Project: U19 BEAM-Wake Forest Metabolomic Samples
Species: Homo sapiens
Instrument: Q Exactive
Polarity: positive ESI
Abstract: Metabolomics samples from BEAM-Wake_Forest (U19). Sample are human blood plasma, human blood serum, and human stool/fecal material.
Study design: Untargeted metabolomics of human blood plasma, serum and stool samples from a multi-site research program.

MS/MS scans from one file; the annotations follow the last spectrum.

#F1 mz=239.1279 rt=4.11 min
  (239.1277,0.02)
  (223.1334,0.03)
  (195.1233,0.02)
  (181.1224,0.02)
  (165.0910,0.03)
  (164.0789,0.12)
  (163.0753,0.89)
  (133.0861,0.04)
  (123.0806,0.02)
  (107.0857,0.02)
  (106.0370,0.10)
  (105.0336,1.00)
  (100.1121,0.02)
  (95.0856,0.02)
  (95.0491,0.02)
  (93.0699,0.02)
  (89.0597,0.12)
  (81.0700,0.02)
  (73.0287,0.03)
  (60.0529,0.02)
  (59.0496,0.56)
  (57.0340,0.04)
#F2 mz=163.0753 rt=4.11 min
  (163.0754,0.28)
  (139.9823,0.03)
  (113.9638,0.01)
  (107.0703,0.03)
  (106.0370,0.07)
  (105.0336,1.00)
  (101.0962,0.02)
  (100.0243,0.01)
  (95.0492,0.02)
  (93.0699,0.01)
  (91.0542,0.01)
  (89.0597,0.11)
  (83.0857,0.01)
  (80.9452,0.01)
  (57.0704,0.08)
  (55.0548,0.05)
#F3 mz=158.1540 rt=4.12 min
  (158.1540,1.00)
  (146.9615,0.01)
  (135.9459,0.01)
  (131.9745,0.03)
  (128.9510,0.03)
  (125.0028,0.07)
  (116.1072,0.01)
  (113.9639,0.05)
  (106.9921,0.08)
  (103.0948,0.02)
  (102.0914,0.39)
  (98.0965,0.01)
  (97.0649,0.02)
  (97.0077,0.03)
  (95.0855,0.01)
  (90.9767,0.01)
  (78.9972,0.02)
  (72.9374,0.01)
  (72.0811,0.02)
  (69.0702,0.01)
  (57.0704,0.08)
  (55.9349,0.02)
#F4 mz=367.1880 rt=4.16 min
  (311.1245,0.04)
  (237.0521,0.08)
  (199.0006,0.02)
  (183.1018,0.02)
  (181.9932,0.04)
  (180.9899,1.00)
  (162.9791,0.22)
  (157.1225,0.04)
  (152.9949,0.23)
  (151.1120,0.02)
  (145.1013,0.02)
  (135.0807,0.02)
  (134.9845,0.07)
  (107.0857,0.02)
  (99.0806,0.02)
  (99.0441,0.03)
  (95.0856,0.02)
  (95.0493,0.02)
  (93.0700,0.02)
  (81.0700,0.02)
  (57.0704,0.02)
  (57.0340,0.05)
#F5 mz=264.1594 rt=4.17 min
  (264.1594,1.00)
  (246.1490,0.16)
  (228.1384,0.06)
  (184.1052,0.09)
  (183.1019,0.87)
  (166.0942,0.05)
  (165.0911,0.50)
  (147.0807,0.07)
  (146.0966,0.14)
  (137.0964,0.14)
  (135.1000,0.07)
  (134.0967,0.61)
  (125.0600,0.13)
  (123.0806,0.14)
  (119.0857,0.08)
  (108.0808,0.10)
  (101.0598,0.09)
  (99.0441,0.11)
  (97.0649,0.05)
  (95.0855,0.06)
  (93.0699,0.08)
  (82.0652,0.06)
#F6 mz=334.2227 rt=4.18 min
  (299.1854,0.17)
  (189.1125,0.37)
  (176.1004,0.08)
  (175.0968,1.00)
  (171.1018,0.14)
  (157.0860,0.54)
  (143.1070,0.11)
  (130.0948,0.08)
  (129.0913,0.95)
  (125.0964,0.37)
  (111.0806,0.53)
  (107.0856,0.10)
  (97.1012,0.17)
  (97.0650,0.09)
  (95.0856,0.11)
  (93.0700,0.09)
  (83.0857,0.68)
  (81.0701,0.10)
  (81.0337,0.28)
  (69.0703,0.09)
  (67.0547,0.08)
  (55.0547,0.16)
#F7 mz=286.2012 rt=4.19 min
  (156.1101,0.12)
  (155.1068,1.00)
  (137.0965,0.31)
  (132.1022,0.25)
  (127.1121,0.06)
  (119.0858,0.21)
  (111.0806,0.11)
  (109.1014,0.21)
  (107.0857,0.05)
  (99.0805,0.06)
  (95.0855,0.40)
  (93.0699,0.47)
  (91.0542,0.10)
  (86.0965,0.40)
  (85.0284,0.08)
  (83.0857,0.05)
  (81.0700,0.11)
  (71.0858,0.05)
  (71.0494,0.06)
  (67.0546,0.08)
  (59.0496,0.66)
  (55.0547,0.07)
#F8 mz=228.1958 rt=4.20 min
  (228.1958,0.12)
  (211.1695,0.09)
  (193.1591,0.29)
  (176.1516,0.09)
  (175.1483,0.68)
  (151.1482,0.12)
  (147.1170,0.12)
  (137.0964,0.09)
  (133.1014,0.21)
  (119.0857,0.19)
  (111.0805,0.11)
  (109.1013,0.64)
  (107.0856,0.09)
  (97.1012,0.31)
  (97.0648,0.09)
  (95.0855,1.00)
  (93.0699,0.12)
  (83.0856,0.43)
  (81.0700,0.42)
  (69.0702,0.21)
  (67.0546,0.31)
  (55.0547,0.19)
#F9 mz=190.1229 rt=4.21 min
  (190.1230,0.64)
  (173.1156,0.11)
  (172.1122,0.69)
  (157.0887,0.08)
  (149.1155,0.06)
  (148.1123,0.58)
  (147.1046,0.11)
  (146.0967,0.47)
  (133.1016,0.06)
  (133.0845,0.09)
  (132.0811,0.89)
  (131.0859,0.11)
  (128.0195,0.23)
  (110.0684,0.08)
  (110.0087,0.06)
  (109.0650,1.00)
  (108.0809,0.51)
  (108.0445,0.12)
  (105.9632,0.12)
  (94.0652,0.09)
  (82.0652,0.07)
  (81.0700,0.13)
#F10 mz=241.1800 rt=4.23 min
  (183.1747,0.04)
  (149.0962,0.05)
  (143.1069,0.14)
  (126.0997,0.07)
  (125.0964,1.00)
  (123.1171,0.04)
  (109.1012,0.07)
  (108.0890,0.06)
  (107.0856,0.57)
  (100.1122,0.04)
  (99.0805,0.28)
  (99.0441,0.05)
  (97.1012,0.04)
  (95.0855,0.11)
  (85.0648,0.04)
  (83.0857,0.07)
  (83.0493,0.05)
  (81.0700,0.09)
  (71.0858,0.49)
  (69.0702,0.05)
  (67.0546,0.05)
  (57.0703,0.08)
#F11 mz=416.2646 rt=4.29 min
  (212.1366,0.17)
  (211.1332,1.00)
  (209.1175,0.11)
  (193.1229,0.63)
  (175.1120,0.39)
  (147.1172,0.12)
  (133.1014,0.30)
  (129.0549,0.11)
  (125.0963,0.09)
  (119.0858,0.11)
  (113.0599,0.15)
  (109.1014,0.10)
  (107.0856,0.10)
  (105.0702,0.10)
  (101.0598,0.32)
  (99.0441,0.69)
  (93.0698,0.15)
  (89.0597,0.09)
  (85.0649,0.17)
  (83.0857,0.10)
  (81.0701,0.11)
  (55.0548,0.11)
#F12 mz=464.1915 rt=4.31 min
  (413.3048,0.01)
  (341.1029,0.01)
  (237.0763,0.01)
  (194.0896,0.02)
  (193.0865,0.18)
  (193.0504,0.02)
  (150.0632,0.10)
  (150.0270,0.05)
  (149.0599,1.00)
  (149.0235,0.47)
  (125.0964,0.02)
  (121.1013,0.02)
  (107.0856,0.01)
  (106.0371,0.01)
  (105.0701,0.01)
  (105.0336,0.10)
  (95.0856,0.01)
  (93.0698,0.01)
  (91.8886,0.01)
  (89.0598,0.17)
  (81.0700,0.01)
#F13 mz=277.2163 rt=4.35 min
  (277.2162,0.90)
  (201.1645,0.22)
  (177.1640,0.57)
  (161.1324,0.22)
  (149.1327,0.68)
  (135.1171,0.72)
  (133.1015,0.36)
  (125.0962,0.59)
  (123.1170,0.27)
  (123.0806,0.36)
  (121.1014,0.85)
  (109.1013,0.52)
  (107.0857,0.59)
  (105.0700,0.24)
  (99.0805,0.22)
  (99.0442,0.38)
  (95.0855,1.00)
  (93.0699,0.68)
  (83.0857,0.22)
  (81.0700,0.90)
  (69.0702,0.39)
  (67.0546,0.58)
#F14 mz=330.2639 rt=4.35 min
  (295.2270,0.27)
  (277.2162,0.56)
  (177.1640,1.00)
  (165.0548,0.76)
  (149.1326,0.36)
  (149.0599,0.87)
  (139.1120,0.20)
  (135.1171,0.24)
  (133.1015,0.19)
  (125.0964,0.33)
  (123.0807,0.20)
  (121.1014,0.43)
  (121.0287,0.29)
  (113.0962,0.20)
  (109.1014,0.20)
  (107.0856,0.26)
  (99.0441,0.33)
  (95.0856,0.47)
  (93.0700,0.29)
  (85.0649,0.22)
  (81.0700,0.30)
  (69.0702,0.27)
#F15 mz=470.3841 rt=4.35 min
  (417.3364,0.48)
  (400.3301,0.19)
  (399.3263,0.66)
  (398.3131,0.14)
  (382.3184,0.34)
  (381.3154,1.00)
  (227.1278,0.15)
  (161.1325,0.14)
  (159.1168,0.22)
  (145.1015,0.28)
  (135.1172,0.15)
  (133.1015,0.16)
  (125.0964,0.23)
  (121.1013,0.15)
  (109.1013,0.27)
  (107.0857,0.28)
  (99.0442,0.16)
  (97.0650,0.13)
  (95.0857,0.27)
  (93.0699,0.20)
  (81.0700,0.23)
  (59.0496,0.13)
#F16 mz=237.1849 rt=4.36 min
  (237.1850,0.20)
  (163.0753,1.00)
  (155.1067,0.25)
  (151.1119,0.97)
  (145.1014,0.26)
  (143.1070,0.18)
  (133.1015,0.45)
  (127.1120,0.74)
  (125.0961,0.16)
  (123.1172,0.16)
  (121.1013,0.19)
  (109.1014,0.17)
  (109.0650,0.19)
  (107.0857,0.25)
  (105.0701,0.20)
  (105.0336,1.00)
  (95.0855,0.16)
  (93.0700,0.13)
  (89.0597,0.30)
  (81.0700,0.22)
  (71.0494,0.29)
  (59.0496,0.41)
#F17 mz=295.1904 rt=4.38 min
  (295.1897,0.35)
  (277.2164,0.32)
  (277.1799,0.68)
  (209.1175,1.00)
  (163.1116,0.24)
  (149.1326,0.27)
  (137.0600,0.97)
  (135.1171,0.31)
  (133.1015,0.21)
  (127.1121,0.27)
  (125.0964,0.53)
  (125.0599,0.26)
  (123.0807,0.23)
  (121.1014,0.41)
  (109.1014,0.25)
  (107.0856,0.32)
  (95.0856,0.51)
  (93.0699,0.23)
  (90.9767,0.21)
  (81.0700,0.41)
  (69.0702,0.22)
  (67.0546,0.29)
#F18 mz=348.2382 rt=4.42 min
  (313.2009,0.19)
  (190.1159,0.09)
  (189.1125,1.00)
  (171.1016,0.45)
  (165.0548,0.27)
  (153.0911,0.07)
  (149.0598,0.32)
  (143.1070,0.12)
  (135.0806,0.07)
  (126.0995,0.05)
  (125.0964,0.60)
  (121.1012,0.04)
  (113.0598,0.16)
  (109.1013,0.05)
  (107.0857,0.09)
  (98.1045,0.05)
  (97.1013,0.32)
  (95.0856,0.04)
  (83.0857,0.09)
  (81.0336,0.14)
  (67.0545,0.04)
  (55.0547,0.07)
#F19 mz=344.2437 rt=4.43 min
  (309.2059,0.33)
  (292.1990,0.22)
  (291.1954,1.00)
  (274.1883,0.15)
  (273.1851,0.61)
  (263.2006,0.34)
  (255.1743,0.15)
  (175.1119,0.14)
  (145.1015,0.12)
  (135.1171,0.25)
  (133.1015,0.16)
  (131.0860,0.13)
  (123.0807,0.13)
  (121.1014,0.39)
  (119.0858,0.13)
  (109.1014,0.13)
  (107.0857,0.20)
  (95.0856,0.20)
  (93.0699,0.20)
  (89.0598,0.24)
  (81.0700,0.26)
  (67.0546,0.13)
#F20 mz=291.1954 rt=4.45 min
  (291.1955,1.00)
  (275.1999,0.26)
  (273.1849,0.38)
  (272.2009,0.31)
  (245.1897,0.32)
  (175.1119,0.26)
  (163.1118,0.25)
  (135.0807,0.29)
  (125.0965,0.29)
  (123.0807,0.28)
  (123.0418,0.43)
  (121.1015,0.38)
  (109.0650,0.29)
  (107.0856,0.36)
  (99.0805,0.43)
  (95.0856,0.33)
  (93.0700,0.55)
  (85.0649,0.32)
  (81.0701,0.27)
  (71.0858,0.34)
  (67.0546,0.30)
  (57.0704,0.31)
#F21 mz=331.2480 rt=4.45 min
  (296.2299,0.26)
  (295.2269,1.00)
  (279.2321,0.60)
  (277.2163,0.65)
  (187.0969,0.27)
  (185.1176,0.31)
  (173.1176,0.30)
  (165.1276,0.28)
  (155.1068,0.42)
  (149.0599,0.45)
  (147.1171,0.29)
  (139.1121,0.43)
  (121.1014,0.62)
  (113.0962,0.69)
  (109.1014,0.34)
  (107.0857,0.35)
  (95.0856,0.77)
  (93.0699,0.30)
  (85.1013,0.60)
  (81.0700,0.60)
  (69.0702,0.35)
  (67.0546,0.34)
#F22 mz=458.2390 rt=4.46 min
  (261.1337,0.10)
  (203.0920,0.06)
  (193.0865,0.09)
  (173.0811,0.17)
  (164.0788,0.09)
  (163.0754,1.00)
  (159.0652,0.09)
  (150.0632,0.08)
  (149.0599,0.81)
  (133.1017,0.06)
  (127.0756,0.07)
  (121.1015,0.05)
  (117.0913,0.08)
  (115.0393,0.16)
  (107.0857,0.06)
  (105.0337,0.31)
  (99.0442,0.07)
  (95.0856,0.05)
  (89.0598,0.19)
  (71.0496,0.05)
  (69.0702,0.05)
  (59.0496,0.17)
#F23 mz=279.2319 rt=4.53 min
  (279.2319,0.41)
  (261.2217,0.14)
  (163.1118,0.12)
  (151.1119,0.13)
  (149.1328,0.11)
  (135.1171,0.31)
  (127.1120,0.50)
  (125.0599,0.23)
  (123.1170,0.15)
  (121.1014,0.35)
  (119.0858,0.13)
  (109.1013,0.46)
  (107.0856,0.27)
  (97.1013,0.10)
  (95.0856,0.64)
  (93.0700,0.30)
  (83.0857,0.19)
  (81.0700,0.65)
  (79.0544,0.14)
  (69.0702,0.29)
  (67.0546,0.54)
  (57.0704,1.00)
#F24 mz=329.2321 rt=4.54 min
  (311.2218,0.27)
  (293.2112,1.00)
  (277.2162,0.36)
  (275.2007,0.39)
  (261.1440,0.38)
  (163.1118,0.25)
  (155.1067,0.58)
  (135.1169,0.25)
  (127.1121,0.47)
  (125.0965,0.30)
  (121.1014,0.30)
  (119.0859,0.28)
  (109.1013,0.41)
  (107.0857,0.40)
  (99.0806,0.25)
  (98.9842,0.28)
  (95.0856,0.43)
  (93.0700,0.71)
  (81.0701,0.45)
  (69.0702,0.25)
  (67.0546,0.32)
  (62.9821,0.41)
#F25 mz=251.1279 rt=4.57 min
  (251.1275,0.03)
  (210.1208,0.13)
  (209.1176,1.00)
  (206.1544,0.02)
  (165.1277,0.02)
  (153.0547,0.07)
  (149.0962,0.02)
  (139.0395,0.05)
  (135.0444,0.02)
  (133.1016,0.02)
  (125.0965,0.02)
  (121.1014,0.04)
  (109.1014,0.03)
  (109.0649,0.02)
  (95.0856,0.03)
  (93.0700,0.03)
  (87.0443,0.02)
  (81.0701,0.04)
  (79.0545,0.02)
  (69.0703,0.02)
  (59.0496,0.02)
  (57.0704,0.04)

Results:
F1 (239.1279): Ion C13H19O4+, likely [M+H]+ of C13H18O4; structure open. Estimated probability 0.96.
Peak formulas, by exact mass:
- 239.1277 precursor
- 163.0753 C10H11O2+ loss of C3H8O2
- 105.0336 C7H5O+
- 89.0597 C4H9O2+
- 59.0496 C3H7O+
- 57.0340 C3H5O+
Candidates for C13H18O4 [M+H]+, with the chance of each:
- 2-[2-(2-methoxyethoxy)ethoxy]-1-phenylethanone, COCCOCCOCC(=O)c1ccccc1: 0.14
- 1-(2-hydroxypropoxy)propan-2-yl benzoate, CC(O)COCC(C)OC(=O)c1ccccc1: 0.09
- something else: 0.77
F2 (163.0753): Composition C10H11O2+; not identified further. May be an in-source fragment. Estimated probability 1.00.
Peak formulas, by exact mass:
- 163.0754 precursor
- 105.0336 C7H5O+ loss of C3H6O
- 55.0548 C4H7+
F3 (158.1540): Composition C9H20NO+; not identified further. Estimated probability 1.00.
Peak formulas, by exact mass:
- 158.1540 precursor
- 102.0914 C5H12NO+ loss of C4H8
- 72.0811 C4H10N+ loss of C5H10O
- 57.0704 C4H9+
F4 (367.1880): Ion C16H32O7P+, likely [M+H]+ of C16H31O7P; structure open. Likely class: Organic phosphonic acids and derivatives. Estimated probability 0.91.
Peak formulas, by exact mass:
- 237.0521 C8H14O6P+
- 180.9899 C4H6O6P+
- 162.9791 C4H4O5P+
- 157.1225 C9H17O2+
- 152.9949 C3H6O5P+
- 134.9845 C3H4O4P+
- 57.0340 C3H5O+
Candidates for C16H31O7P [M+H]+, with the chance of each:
- CCCCOC(=O)CC(C(=O)O)P(=O)(OCCCC)OCCCC (in silico): 0.07
- CCCCOC(=O)CC(C(=O)OCCCC)P(=O)(OCC)OCC (in silico): 0.05
- something else: 0.88
F5 (264.1594): Composition C15H22NO3+; not identified further.
Peak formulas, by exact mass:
- 264.1594 precursor
- 246.1490 C15H20NO2+ loss of H2O
- 228.1384 C15H18NO+ loss of 2 H2O
- 183.1019 C10H15O3+ loss of C5H7N
- 165.0911 C10H13O2+ loss of C5H9NO
- 147.0807 C10H11O+
- 146.0966 C10H12N+
- 137.0964 C9H13O+
- 134.0967 C9H12N+
- 125.0600 C7H9O2+
- 123.0806 C8H11O+
- 119.0857 C9H11+
- 108.0808 C7H10N+
- 101.0598 C5H9O2+
- 99.0441 C5H7O2+
- 97.0649 C6H9O+
- 95.0855 C7H11+
- 93.0699 C7H9+
- 82.0652 C5H8N+
F6 (334.2227): Ion C16H32NO6+, likely [M+NH4]+ of C16H28O6; structure open.
Peak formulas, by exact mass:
- 299.1854 C16H27O5+ loss of H2O + NH3
- 189.1125 C9H17O4+
- 175.0968 C8H15O4+
- 171.1018 C9H15O3+
- 157.0860 C8H13O3+
- 143.1070 C8H15O2+
- 129.0913 C7H13O2+
- 125.0964 C8H13O+
- 111.0806 C7H11O+
- 107.0856 C8H11+
- 97.1012 C7H13+
- 97.0650 C6H9O+
- 95.0856 C7H11+
- 93.0700 C7H9+
- 83.0857 C6H11+
- 81.0701 C6H9+
- 81.0337 C5H5O+
- 69.0703 C5H9+
- 67.0547 C5H7+
- 55.0547 C4H7+
F7 (286.2012): Composition C15H28NO4+; not identified further.
Peak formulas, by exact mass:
- 155.1068 C9H15O2+
- 137.0965 C9H13O+
- 132.1022 C6H14NO2+
- 127.1121 C8H15O+
- 119.0858 C9H11+
- 111.0806 C7H11O+
- 109.1014 C8H13+
- 107.0857 C8H11+
- 99.0805 C6H11O+
- 95.0855 C7H11+
- 93.0699 C7H9+
- 91.0542 C7H7+
- 86.0965 C5H12N+
- 85.0284 C4H5O2+
- 83.0857 C6H11+
- 81.0700 C6H9+
- 71.0858 C5H11+
- 71.0494 C4H7O+
- 67.0546 C5H7+
- 59.0496 C3H7O+
- 55.0547 C4H7+
F8 (228.1958): Composition C13H26NO2+; not identified further. Likely class: Fatty Acyls.
Peak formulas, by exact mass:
- 228.1958 precursor
- 211.1695 C13H23O2+ loss of NH3
- 193.1591 C13H21O+ loss of H2O + NH3
- 175.1483 C13H19+ loss of 2 H2O + NH3
- 151.1482 C11H19+ loss of C2H7NO2
- 147.1170 C11H15+ loss of C2H11NO2
- 133.1014 C10H13+ loss of C3H13NO2
- 119.0857 C9H11+
- 111.0805 C7H11O+
- 109.1013 C8H13+
- 107.0856 C8H11+
- 97.1012 C7H13+
- 97.0648 C6H9O+
- 95.0855 C7H11+
- 93.0699 C7H9+
- 83.0856 C6H11+
- 81.0700 C6H9+
- 69.0702 C5H9+
- 67.0546 C5H7+
- 55.0547 C4H7+
F9 (190.1229): Ion C12H16NO+, likely [M+H]+ of C12H15NO; structure open. Estimated probability 0.89.
Peak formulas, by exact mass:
- 190.1230 precursor
- 172.1122 C12H14N+ loss of H2O
- 148.1123 C10H14N+ loss of C2H2O
- 147.1046 C10H13N+•
- 146.0967 C10H12N+ loss of C2H4O
- 133.1016 C10H13+ loss of C2H3NO
- 132.0811 C9H10N+ loss of C3H6O
- 131.0859 C10H11+ loss of C2H5NO
- 109.0650 C7H9O+ loss of C5H7N
- 108.0809 C7H10N+ loss of C5H6O
- 108.0445 C6H6NO+ loss of C6H10
- 94.0652 C6H8N+ loss of C6H8O
- 82.0652 C5H8N+
- 81.0700 C6H9+
F10 (241.1800): Composition C14H25O3+; not identified further.
Peak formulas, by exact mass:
- 183.1747 C12H23O+ loss of C2H2O2
- 143.1069 C8H15O2+ loss of C6H10O
- 125.0964 C8H13O+
- 123.1171 C9H15+
- 109.1012 C8H13+
- 107.0856 C8H11+
- 99.0805 C6H11O+
- 99.0441 C5H7O2+
- 97.1012 C7H13+
- 95.0855 C7H11+
- 85.0648 C5H9O+
- 83.0857 C6H11+
- 83.0493 C5H7O+
- 81.0700 C6H9+
- 71.0858 C5H11+
- 69.0702 C5H9+
- 67.0546 C5H7+
- 57.0703 C4H9+
F11 (416.2646): Ion C21H38NO7+, likely [M+NH4]+ of C21H34O7; structure open.
Peak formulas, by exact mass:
- 211.1332 C12H19O3+
- 209.1175 C12H17O3+
- 193.1229 C12H17O2+
- 175.1120 C12H15O+
- 147.1172 C11H15+
- 133.1014 C10H13+
- 129.0549 C6H9O3+
- 125.0963 C8H13O+
- 119.0858 C9H11+
- 113.0599 C6H9O2+
- 109.1014 C8H13+
- 107.0856 C8H11+
- 105.0702 C8H9+
- 101.0598 C5H9O2+
- 99.0441 C5H7O2+
- 93.0698 C7H9+
- 89.0597 C4H9O2+
- 85.0649 C5H9O+
- 83.0857 C6H11+
- 81.0701 C6H9+
- 55.0548 C4H7+
F12 (464.1915): Ion C23H30NO9+, likely [M+NH4]+ of C23H26O9; structure open. Likely class: Benzene and substituted derivatives. Estimated probability 0.99.
Peak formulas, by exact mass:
- 193.0865 C11H13O3+
- 149.0599 C9H9O2+
- 149.0235 C8H5O3+
- 105.0336 C7H5O+
- 89.0598 C4H9O2+
Candidates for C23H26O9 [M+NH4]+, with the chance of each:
- O=C(OCCOCCOC(=O)c1ccccc1C(=O)OCCOCCO)c1ccccc1 (in silico): 0.23
- something else: 0.77
F13 (277.2163): Composition C18H29O2+; not identified further. Likely class: Fatty Acyls.
Peak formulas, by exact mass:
- 277.2162 precursor
- 201.1645 C15H21+ loss of C3H8O2
- 177.1640 C13H21+
- 161.1324 C12H17+
- 149.1327 C11H17+
- 135.1171 C10H15+
- 133.1015 C10H13+
- 125.0962 C8H13O+
- 123.1170 C9H15+
- 123.0806 C8H11O+
- 121.1014 C9H13+
- 109.1013 C8H13+
- 107.0857 C8H11+
- 105.0700 C8H9+
- 99.0805 C6H11O+
- 99.0442 C5H7O2+
- 95.0855 C7H11+
- 93.0699 C7H9+
- 83.0857 C6H11+
- 81.0700 C6H9+
- 69.0702 C5H9+
- 67.0546 C5H7+
F14 (330.2639): Ion C18H36NO4+, likely [M+NH4]+ of C18H32O4; structure open.
Peak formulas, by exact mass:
- 295.2270 C18H31O3+ loss of H2O + NH3
- 277.2162 C18H29O2+ loss of 2 H2O + NH3
- 177.1640 C13H21+
- 149.1326 C11H17+
- 149.0599 C9H9O2+
- 139.1120 C9H15O+
- 135.1171 C10H15+
- 133.1015 C10H13+
- 125.0964 C8H13O+
- 123.0807 C8H11O+
- 121.1014 C9H13+
- 121.0287 C7H5O2+
- 113.0962 C7H13O+
- 109.1014 C8H13+
- 107.0856 C8H11+
- 99.0441 C5H7O2+
- 95.0856 C7H11+
- 93.0700 C7H9+
- 85.0649 C5H9O+
- 81.0700 C6H9+
- 69.0702 C5H9+
F15 (470.3841): Ion C27H52NO5+, likely [M+NH4]+ of C27H48O5; structure open. Likely class: Steroids and steroid derivatives. Estimated probability 0.94.
Peak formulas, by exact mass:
- 417.3364 C27H45O3+ loss of 2 H2O + NH3
- 399.3263 C27H43O2+ loss of H9NO3
- 381.3154 C27H41O+ loss of H11NO4
- 227.1278 C12H19O4+
- 161.1325 C12H17+
- 159.1168 C12H15+
- 145.1015 C11H13+
- 135.1172 C10H15+
- 133.1015 C10H13+
- 125.0964 C8H13O+
- 121.1013 C9H13+
- 109.1013 C8H13+
- 107.0857 C8H11+
- 99.0442 C5H7O2+
- 97.0650 C6H9O+
- 95.0857 C7H11+
- 93.0699 C7H9+
- 81.0700 C6H9+
- 59.0496 C3H7O+
Candidates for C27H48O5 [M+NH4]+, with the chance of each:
- 5beta-Bufol, CC(CCCC(C)(O)CO)C1CCC2C3C(O)CC4CC(O)CCC4(C)C3CC(O)C12C: 0.14
- 5b-Cholestane-3a,7a,12a,24,25-pentol, CC(CCC(O)C(C)(C)O)C1CCC2C3C(O)CC4CC(O)CCC4(C)C3CC(O)C12C: 0.08
- 5b-Cholestane-3a,7a,12a,23R,25-pentol, CC(CC(O)CC(C)(C)O)C1CCC2C3C(O)CC4CC(O)CCC4(C)C3CC(O)C12C: 0.05
- 5beta-cholestane-3alpha,7alpha,12alpha,24,26-pentol, CC(CO)C(O)CCC(C)C1CCC2C3C(O)CC4CC(O)CCC4(C)C3CC(O)C12C: 0.04
- something else: 0.69
F16 (237.1849): Ion C15H25O2+, likely [M+H]+ of C15H24O2; structure open.
Peak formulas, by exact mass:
- 237.1850 precursor
- 155.1067 C9H15O2+ loss of C6H10
- 151.1119 C10H15O+ loss of C5H10O
- 143.1070 C8H15O2+ loss of C7H10
- 133.1015 C10H13+
- 127.1120 C8H15O+
- 125.0961 C8H13O+
- 123.1172 C9H15+
- 121.1013 C9H13+
- 109.1014 C8H13+
- 109.0650 C7H9O+
- 107.0857 C8H11+
- 105.0701 C8H9+
- 105.0336 C7H5O+
- 95.0855 C7H11+
- 93.0700 C7H9+
- 81.0700 C6H9+
- 71.0494 C4H7O+
- 59.0496 C3H7O+
F17 (295.1904): Composition C17H27O4+; not identified further. Estimated probability 0.99.
Peak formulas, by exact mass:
- 295.1897 precursor
- 277.1799 C17H25O3+ loss of H2O
- 209.1175 C12H17O3+ loss of C5H10O
- 163.1116 C11H15O+
- 149.1326 C11H17+
- 137.0600 C8H9O2+
- 135.1171 C10H15+
- 133.1015 C10H13+
- 127.1121 C8H15O+
- 125.0964 C8H13O+
- 125.0599 C7H9O2+
- 123.0807 C8H11O+
- 121.1014 C9H13+
- 109.1014 C8H13+
- 107.0856 C8H11+
- 95.0856 C7H11+
- 93.0699 C7H9+
- 81.0700 C6H9+
- 69.0702 C5H9+
- 67.0546 C5H7+
F18 (348.2382): Ion C17H34NO6+, likely [M+NH4]+ of C17H30O6; structure open. Likely class: Fatty Acyls. Estimated probability 0.96.
Peak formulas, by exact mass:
- 313.2009 C17H29O5+ loss of H2O + NH3
- 189.1125 C9H17O4+
- 171.1016 C9H15O3+
- 165.0548 C9H9O3+
- 153.0911 C9H13O2+
- 149.0598 C9H9O2+
- 143.1070 C8H15O2+
- 135.0806 C9H11O+
- 125.0964 C8H13O+
- 121.1012 C9H13+
- 113.0598 C6H9O2+
- 109.1013 C8H13+
- 107.0857 C8H11+
- 97.1013 C7H13+
- 95.0856 C7H11+
- 83.0857 C6H11+
- 81.0336 C5H5O+
- 67.0545 C5H7+
- 55.0547 C4H7+
F19 (344.2437): Ion C18H34NO5+, likely [M+NH4]+ of C18H30O5; structure open. Estimated probability 0.98.
Peak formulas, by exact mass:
- 309.2059 C18H29O4+ loss of H2O + NH3
- 291.1954 C18H27O3+ loss of 2 H2O + NH3
- 273.1851 C18H25O2+ loss of H9NO3
- 263.2006 C17H27O2+ loss of CH7NO3
- 255.1743 C18H23O+ loss of H11NO4
- 175.1119 C12H15O+
- 145.1015 C11H13+
- 135.1171 C10H15+
- 133.1015 C10H13+
- 131.0860 C10H11+
- 123.0807 C8H11O+
- 121.1014 C9H13+
- 119.0858 C9H11+
- 109.1014 C8H13+
- 107.0857 C8H11+
- 95.0856 C7H11+
- 93.0699 C7H9+
- 81.0700 C6H9+
- 67.0546 C5H7+
F20 (291.1954): Composition C18H27O3+; not identified further. Co-elutes with F19, which gives this ion as a fragment: possibly formed in the source.
Peak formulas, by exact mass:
- 291.1955 precursor
- 273.1849 C18H25O2+ loss of H2O
- 245.1897 C17H25O+ loss of CH2O2
- 175.1119 C12H15O+
- 163.1118 C11H15O+
- 135.0807 C9H11O+
- 125.0965 C8H13O+
- 123.0807 C8H11O+
- 121.1015 C9H13+
- 109.0650 C7H9O+
- 107.0856 C8H11+
- 99.0805 C6H11O+
- 95.0856 C7H11+
- 93.0700 C7H9+
- 85.0649 C5H9O+
- 81.0701 C6H9+
- 71.0858 C5H11+
- 67.0546 C5H7+
- 57.0704 C4H9+
F21 (331.2480): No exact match. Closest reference: FA 18:1;O2 ([M+H]+ 315.2530), shifted by +15.9949 (+O). Likely C18H34O5, observed as [M+H]+. The formula is firmer than the structure.
Peak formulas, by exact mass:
- 295.2269 C18H31O3+ loss of 2 H2O
- 277.2163 C18H29O2+ loss of 3 H2O
- 165.1276 C11H17O+
- 149.0599 C9H9O2+
- 147.1171 C11H15+
- 139.1121 C9H15O+
- 121.1014 C9H13+
- 113.0962 C7H13O+
- 109.1014 C8H13+
- 107.0857 C8H11+
- 95.0856 C7H11+
- 93.0699 C7H9+
- 85.1013 C6H13+
- 81.0700 C6H9+
- 69.0702 C5H9+
- 67.0546 C5H7+
F22 (458.2390): Ion C22H36NO9+, likely [M+NH4]+ of C22H32O9; structure open. Likely class: Benzene and substituted derivatives. Estimated probability 0.94.
Peak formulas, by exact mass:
- 261.1337 C12H21O6+
- 203.0920 C9H15O5+
- 193.0865 C11H13O3+
- 173.0811 C8H13O4+
- 163.0754 C10H11O2+
- 159.0652 C7H11O4+
- 149.0599 C9H9O2+
- 133.1017 C10H13+
- 127.0756 C7H11O2+
- 121.1015 C9H13+
- 117.0913 C6H13O2+
- 115.0393 C5H7O3+
- 107.0857 C8H11+
- 105.0337 C7H5O+
- 99.0442 C5H7O2+
- 95.0856 C7H11+
- 89.0598 C4H9O2+
- 71.0496 C4H7O+
- 69.0702 C5H9+
- 59.0496 C3H7O+
F23 (279.2319): Composition C18H31O2+; not identified further. Likely class: Fatty Acyls.
Peak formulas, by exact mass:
- 279.2319 precursor
- 261.2217 C18H29O+ loss of H2O
- 163.1118 C11H15O+
- 151.1119 C10H15O+
- 149.1328 C11H17+
- 135.1171 C10H15+
- 127.1120 C8H15O+
- 125.0599 C7H9O2+
- 123.1170 C9H15+
- 121.1014 C9H13+
- 119.0858 C9H11+
- 109.1013 C8H13+
- 107.0856 C8H11+
- 97.1013 C7H13+
- 95.0856 C7H11+
- 93.0700 C7H9+
- 83.0857 C6H11+
- 81.0700 C6H9+
- 79.0544 C6H7+
- 69.0702 C5H9+
- 67.0546 C5H7+
- 57.0704 C4H9+
F24 (329.2321): Ion C18H33O5+, likely [M+H]+ of C18H32O5; structure open. Estimated probability 0.87.
Peak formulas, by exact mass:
- 311.2218 C18H31O4+ loss of H2O
- 293.2112 C18H29O3+ loss of 2 H2O
- 275.2007 C18H27O2+ loss of 3 H2O
- 163.1118 C11H15O+
- 155.1067 C9H15O2+
- 135.1169 C10H15+
- 127.1121 C8H15O+
- 125.0965 C8H13O+
- 121.1014 C9H13+
- 119.0859 C9H11+
- 109.1013 C8H13+
- 107.0857 C8H11+
- 99.0806 C6H11O+
- 95.0856 C7H11+
- 93.0700 C7H9+
- 81.0701 C6H9+
- 69.0702 C5H9+
- 67.0546 C5H7+
F25 (251.1279): Composition C14H19O4+; not identified further. Estimated probability 1.00.
Peak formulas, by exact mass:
- 251.1275 precursor
- 209.1176 C12H17O3+ loss of C2H2O
- 153.0547 C8H9O3+ loss of C6H10O
- 139.0395 C7H7O3+
- 121.1014 C9H13+
- 81.0701 C6H9+
- 57.0704 C4H9+
Candidates, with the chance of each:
- CCCCCc1oc(CCC(=O)O)c(C(=O)O)c1C as [M+H-H2O]+: 0.12
- (7-methoxy-2,2-dimethyl-3,4-dihydrochromen-6-yl) acetate, COc1cc2c(cc1OC(C)=O)CCC(C)(C)O2 as [M+H]+: 0.10
- something else: 0.78
